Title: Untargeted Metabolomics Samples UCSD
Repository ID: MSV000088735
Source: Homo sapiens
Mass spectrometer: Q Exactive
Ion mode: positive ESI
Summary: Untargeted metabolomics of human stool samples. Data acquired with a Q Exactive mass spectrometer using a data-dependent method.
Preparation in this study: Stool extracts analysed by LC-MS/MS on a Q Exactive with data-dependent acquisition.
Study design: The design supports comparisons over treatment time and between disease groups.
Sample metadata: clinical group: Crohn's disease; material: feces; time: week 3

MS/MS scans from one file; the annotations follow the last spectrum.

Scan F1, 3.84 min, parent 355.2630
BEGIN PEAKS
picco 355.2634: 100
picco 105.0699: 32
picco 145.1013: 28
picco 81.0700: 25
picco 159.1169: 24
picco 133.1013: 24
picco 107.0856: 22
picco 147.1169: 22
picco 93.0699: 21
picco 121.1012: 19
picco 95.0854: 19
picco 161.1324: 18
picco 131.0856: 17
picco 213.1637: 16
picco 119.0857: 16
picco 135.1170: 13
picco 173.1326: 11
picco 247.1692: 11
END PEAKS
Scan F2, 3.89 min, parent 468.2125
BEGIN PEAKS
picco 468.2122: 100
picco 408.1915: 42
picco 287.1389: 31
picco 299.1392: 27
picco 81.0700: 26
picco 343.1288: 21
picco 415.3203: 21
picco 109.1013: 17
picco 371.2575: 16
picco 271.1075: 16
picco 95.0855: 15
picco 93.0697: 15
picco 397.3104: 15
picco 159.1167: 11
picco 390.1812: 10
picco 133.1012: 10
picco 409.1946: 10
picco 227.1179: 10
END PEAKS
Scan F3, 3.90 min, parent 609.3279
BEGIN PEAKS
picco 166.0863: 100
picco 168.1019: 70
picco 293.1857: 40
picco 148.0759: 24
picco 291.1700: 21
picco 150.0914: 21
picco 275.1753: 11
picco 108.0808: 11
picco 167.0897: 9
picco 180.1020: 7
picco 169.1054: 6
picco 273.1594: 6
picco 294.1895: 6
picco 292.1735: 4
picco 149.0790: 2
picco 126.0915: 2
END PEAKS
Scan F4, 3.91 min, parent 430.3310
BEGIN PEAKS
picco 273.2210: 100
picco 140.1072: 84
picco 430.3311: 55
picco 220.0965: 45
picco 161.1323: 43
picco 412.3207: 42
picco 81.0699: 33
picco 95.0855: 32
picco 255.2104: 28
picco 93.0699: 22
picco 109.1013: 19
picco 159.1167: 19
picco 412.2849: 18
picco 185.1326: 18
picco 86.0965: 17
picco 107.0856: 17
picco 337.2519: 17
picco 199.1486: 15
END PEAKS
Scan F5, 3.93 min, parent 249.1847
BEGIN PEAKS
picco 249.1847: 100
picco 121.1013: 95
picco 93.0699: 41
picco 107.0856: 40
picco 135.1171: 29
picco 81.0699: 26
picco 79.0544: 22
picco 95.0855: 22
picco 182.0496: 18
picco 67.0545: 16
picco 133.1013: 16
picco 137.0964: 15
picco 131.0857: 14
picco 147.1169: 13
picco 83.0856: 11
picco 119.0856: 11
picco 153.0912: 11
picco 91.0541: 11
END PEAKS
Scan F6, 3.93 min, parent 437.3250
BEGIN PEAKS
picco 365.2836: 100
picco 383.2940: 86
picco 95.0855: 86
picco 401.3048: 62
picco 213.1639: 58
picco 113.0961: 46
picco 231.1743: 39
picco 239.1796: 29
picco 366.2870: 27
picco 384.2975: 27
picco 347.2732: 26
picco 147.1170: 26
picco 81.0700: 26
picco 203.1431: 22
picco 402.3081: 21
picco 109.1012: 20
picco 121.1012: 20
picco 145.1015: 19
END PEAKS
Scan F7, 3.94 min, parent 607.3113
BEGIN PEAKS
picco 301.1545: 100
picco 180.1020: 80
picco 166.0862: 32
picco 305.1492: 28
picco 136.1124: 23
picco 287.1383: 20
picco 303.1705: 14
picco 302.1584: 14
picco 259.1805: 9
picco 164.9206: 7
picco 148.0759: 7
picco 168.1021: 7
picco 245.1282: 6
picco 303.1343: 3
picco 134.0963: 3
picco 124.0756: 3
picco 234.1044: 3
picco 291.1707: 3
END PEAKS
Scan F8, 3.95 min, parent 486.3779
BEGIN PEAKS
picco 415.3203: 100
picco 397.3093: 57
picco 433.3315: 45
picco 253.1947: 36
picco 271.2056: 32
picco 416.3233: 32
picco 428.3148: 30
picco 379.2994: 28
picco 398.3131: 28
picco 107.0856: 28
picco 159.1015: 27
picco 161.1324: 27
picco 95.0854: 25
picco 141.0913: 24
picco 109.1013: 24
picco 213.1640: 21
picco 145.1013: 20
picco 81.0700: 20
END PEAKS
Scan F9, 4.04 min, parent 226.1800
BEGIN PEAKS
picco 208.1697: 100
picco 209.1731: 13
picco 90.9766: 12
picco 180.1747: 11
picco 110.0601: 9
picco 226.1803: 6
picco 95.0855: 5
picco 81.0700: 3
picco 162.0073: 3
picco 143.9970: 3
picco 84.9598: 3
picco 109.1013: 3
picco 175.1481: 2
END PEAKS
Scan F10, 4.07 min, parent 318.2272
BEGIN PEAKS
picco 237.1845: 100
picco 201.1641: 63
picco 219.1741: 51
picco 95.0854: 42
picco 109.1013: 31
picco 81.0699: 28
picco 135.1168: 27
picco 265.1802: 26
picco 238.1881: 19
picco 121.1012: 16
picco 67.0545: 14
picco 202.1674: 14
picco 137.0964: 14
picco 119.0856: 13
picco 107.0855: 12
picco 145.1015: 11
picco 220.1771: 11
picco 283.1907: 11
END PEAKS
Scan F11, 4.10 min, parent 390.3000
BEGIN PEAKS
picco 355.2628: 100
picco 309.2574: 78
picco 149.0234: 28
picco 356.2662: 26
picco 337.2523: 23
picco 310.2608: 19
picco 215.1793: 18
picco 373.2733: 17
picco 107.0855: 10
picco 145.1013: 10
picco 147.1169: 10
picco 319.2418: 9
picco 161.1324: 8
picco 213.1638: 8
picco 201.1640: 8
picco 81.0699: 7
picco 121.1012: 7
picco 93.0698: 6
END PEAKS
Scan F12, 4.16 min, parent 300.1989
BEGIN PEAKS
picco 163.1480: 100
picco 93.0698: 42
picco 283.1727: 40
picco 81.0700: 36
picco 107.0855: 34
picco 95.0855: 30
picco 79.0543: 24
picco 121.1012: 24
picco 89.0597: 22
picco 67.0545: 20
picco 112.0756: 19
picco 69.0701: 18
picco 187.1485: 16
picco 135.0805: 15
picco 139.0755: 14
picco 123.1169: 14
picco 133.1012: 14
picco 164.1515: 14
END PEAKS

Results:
F1 (355.2630): Ion formula C24H35O2+; adduct and structure open. Likely class: Steroids and steroid derivatives. Possibly formed in the source.
Assigned peaks: 81.0700 = C6H9+; 93.0699 = C7H9+; 95.0854 = C7H11+; 105.0699 = C8H9+; 107.0856 = C8H11+; 119.0857 = C9H11+; 121.1012 = C9H13+; 131.0856 = C10H11+; 133.1013 = C10H13+; 135.1170 = C10H15+; 145.1013 = C11H13+; 147.1169 = C11H15+; 159.1169 = C12H15+; 161.1324 = C12H17+; 173.1326 = C13H17+; 213.1637 = C16H21+; 247.1692 = C16H23O2+; 355.2634 = C24H35O2+ (precursor)
F2 (468.2125): Likely formula C25H29N3O6 ([M+H]+, ion C25H30N3O6+). Likely class: Tetrapyrroles and derivatives.
Assigned peaks: 81.0700 = C6H9+; 93.0697 = C7H9+; 95.0855 = C7H11+; 109.1013 = C8H13+; 133.1012 = C10H13+; 159.1167 = C12H15+; 227.1179 = C14H15N2O+; 271.1075 = C15H15N2O3+; 287.1389 = C16H19N2O3+; 299.1392 = C17H19N2O3+; 343.1288 = C18H19N2O5+; 390.1812 = C23H24N3O3+; 408.1915 = C23H26N3O4+; 468.2122 = C25H30N3O6+ (precursor)
F3 (609.3279): Ion formula C33H45N4O7+; adduct and structure open. Likely class: Tetrapyrroles and derivatives.
Assigned peaks: 108.0808 = C7H10N+; 148.0759 = C9H10NO+; 150.0914 = C9H12NO+; 166.0863 = C9H12NO2+; 168.1019 = C9H14NO2+; 180.1020 = C10H14NO2+; 273.1594 = C16H21N2O2+; 275.1753 = C16H23N2O2+; 291.1700 = C16H23N2O3+; 293.1857 = C16H25N2O3+
F4 (430.3310): Ion formula C27H44NO3+; adduct and structure open.
Assigned peaks: 81.0699 = C6H9+; 86.0965 = C5H12N+; 93.0699 = C7H9+; 95.0855 = C7H11+; 107.0856 = C8H11+; 109.1013 = C8H13+; 140.1072 = C8H14NO+; 159.1167 = C12H15+; 161.1323 = C12H17+; 185.1326 = C14H17+; 199.1486 = C15H19+; 220.0965 = C12H14NO3+; 255.2104 = C19H27+; 273.2210 = C19H29O+; 337.2519 = C24H33O+; 412.3207 = C27H42NO2+; 430.3311 = C27H44NO3+ (precursor)
F5 (249.1847): Ion formula C16H25O2+; adduct and structure open.
Assigned peaks: 67.0545 = C5H7+; 79.0544 = C6H7+; 81.0699 = C6H9+; 83.0856 = C6H11+; 91.0541 = C7H7+; 93.0699 = C7H9+; 95.0855 = C7H11+; 107.0856 = C8H11+; 119.0856 = C9H11+; 121.1013 = C9H13+; 131.0857 = C10H11+; 133.1013 = C10H13+; 135.1171 = C10H15+; 137.0964 = C9H13O+; 147.1169 = C11H15+; 153.0912 = C9H13O2+; 249.1847 = C16H25O2+ (precursor)
F6 (437.3250): Likely formula C26H44O5 ([M+H]+, ion C26H45O5+). Likely class: Steroids and steroid derivatives.
Assigned peaks: 81.0700 = C6H9+; 95.0855 = C7H11+; 109.1012 = C8H13+; 113.0961 = C7H13O+; 121.1012 = C9H13+; 145.1015 = C11H13+; 147.1170 = C11H15+; 203.1431 = C14H19O+; 213.1639 = C16H21+; 231.1743 = C16H23O+; 239.1796 = C18H23+; 347.2732 = C26H35+; 365.2836 = C26H37O+; 383.2940 = C26H39O2+; 401.3048 = C26H41O3+
F7 (607.3113): Ion formula C33H43N4O7+; adduct and structure open. Likely class: Tetrapyrroles and derivatives.
Assigned peaks: 136.1124 = C9H14N+; 148.0759 = C9H10NO+; 166.0862 = C9H12NO2+; 168.1021 = C9H14NO2+; 180.1020 = C10H14NO2+; 245.1282 = C14H17N2O2+; 259.1805 = C16H23N2O+; 287.1383 = C16H19N2O3+; 301.1545 = C17H21N2O3+; 303.1705 = C17H23N2O3+; 305.1492 = C16H21N2O4+
F8 (486.3779): Likely formula C27H48O6 ([M+NH4]+, ion C27H52NO6+).
Assigned peaks: 81.0700 = C6H9+; 95.0854 = C7H11+; 107.0856 = C8H11+; 109.1013 = C8H13+; 141.0913 = C8H13O2+; 145.1013 = C11H13+; 159.1015 = C8H15O3+; 161.1324 = C12H17+; 213.1640 = C16H21+; 253.1947 = C19H25+; 397.3093 = C27H41O2+; 415.3203 = C27H43O3+; 433.3315 = C27H45O4+
F9 (226.1800): Likely formula C13H23NO2 ([M+H]+, ion C13H24NO2+).
Assigned peaks: 95.0855 = C7H11+; 110.0601 = C6H8NO+; 180.1747 = C12H22N+; 208.1697 = C13H22NO+; 226.1803 = C13H24NO2+ (precursor)
F10 (318.2272): Likely formula C16H28O5 ([M+NH4]+, ion C16H32NO5+).
Assigned peaks: 67.0545 = C5H7+; 81.0699 = C6H9+; 95.0854 = C7H11+; 107.0855 = C8H11+; 109.1013 = C8H13+; 119.0856 = C9H11+; 121.1012 = C9H13+; 135.1168 = C10H15+; 137.0964 = C9H13O+; 145.1015 = C11H13+; 201.1641 = C15H21+; 219.1741 = C15H23O+; 237.1845 = C15H25O2+; 265.1802 = C16H25O3+; 283.1907 = C16H27O4+
F11 (390.3000): Ion formula C24H40NO3+; adduct and structure open. Likely class: Steroids and steroid derivatives.
Assigned peaks: 81.0699 = C6H9+; 93.0698 = C7H9+; 107.0855 = C8H11+; 121.1012 = C9H13+; 145.1013 = C11H13+; 147.1169 = C11H15+; 149.0234 = C8H5O3+; 161.1324 = C12H17+; 201.1640 = C15H21+; 213.1638 = C16H21+; 215.1793 = C16H23+; 309.2574 = C23H33+; 319.2418 = C24H31+; 337.2523 = C24H33O+; 355.2628 = C24H35O2+; 373.2733 = C24H37O3+
F12 (300.1989): Ion formula C16H30NO2S+; adduct and structure open.
Assigned peaks: 67.0545 = C5H7+; 69.0701 = C5H9+; 79.0543 = C6H7+; 81.0700 = C6H9+; 93.0698 = C7H9+; 95.0855 = C7H11+; 107.0855 = C8H11+; 112.0756 = C6H10NO+; 121.1012 = C9H13+; 123.1169 = C9H15+; 133.1012 = C10H13+; 135.0805 = C9H11O+; 139.0755 = C8H11O2+; 163.1480 = C12H19+; 187.1485 = C14H19+; 283.1727 = C16H27O2S+
